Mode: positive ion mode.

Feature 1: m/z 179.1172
peaks = {110.0598: (1.000, "C6H8NO+"), 70.0662: (0.661, "C4H8N+"), 67.0421: 0.560, 54.0322: 0.280, 82.0652: (0.221, "C5H8N+"), 55.0531: (0.211, "C4H7+"), 111.0613: 0.182, 139.0656: 0.131, 55.0174: (0.126, "C3H3O+"), 65.0417: 0.109, 80.0507: (0.093, "C5H6N+"), 136.0664: 0.077, 68.0478: 0.075, 165.0792: 0.073, 102.9517: 0.066, 91.0530: (0.066, "C7H7+"), 122.0815: 0.044, 135.0906: (0.044, "C8H11N2+"), 95.0588: (0.042, "C5H7N2+"), 120.0791: (0.041, "C8H10N+"), 92.0456: 0.040}
What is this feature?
The ion is C10H15N2O+. RT 96 s.

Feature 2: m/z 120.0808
peaks = {77.0377: (1.000, "C6H5+"), 51.0225: (0.916, "C4H3+"), 65.0383: (0.302, "C5H5+"), 91.0534: (0.204, "C7H7+"), 78.0415: 0.117, 67.0307: 0.078, 92.0557: 0.052}
Annotation?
The ion is C8H10N+. Likely class: Benzene and substituted derivatives. RT 104 s.

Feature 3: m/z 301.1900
peaks = {105.0698: (1.000, "C8H9+"), 106.0745: 0.121, 79.0533: (0.103, "C6H7+"), 103.0537: (0.096, "C8H7+"), 83.0608: (0.078, "C4H7N2+"), 77.0379: (0.072, "C6H5+"), 187.1205: 0.043}
What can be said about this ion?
The ion is C18H25N2O2+. RT 107 s.

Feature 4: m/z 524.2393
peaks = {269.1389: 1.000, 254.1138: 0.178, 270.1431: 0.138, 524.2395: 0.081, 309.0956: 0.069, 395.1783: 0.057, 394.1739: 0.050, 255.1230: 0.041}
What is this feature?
Unassigned. RT 121 s.

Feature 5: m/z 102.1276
peaks = {58.0650: (1.000, "C3H8N+"), 51.0242: 0.705, 77.0376: 0.212}
Annotation?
Ion C6H16N+, likely [M+H]+ of C6H15N; structure open. Likely class: Organonitrogen compounds. RT 135 s.
Candidates, with the chance of each: Triethylamine, CCN(CC)CC as [M+H]+: 0.40; trimethyl(propyl)azanium, CCC[N+](C)(C)C as [M]+: 0.22; N,N-dimethylbutylamine, CCCCN(C)C as [M+H]+: 0.05; diethyl(dimethyl)azanium, CC[N+](C)(C)CC as [M]+: 0.04; none of these: 0.29

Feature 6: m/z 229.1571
peaks = {129.0690: (1.000, "C10H9+"), 81.0694: (0.932, "C6H9+"), 105.0680: 0.718, 117.0674: 0.705, 91.0528: (0.690, "C7H7+"), 77.0388: (0.373, "C6H5+"), 128.0602: 0.339, 115.0541: (0.284, "C9H7+"), 169.0972: 0.253, 131.0830: 0.249, 53.0380: (0.228, "C4H5+"), 67.0526: (0.226, "C5H7+"), 116.0631: 0.218, 78.0413: 0.218, 142.0752: 0.202, 167.0842: (0.194, "C13H11+"), 119.0881: 0.186, 95.0509: 0.185, 55.0542: (0.179, "C4H7+"), 146.0746: 0.176, 157.1092: 0.167, 59.0500: (0.163, "C3H7O+"), 71.0486: (0.163, "C4H7O+"), 93.0706: (0.162, "C7H9+"), 144.0929: 0.159, 67.0305: 0.157, 133.0654: (0.146, "C9H9O+"), 141.0712: 0.132, 153.0692: 0.131, 107.0456: 0.129, 203.0788: 0.129, 146.1016: 0.114, 80.0570: 0.109, 127.0599: 0.100, 155.0797: 0.083, 156.0580: 0.069}
What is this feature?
The ion is C16H21O+. RT 149 s.

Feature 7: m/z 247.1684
peaks = {105.0694: (1.000, "C8H9+"), 91.0538: (0.861, "C7H7+"), 79.0545: (0.840, "C6H7+"), 142.0780: 0.353, 81.0691: (0.347, "C6H9+"), 121.0607: 0.342, 134.1015: 0.311, 107.0824: 0.286, 155.0844: 0.281, 121.1016: (0.254, "C9H13+"), 145.0595: 0.235, 82.0704: 0.230, 127.0519: 0.228, 55.0168: (0.227, "C3H3O+"), 73.0281: (0.216, "C3H5O2+"), 129.0707: (0.204, "C10H9+"), 109.0614: 0.203, 168.0895: 0.202, 157.1027: 0.199, 154.0689: 0.187, 77.0363: 0.175, 119.0860: (0.164, "C9H11+"), 67.0177: (0.163, "C4H3O+"), 53.0402: 0.162, 67.0570: 0.160, 115.0527: (0.157, "C9H7+"), 117.0719: 0.157, 116.0642: 0.155, 66.0327: 0.154, 55.0537: (0.152, "C4H7+"), 78.9905: 0.144, 106.0706: 0.142, 131.0592: 0.132, 159.1141: 0.117, 131.0858: (0.114, "C10H11+"), 133.1008: (0.112, "C10H13+")}
What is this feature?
The ion is C16H23O2+. RT 149 s.

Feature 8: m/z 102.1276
peaks = {58.0641: (1.000, "C3H8N+"), 51.0222: 0.133, 77.0393: 0.125, 74.9249: 0.075, 59.9338: 0.047}
Which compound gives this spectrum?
Ion C6H16N+, likely [M+H]+ of C6H15N; structure open. Likely class: Organonitrogen compounds. RT 152 s.
Candidates, with the chance of each: Triethylamine, CCN(CC)CC as [M+H]+: 0.40; trimethyl(propyl)azanium, CCC[N+](C)(C)C as [M]+: 0.22; N,N-dimethylbutylamine, CCCCN(C)C as [M+H]+: 0.05; diethyl(dimethyl)azanium, CC[N+](C)(C)CC as [M]+: 0.04; none of these: 0.29

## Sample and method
Species named by the depositors: Marine sponges, algae and tunicates
Study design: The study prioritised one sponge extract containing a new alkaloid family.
Extract: n-BuOH partition of EtOH extract
Method: UPLC-QTOF MS/MS, Agilent 6545
Material: marine sponge n-BuOH extract
Title: Marine Specimens Lab
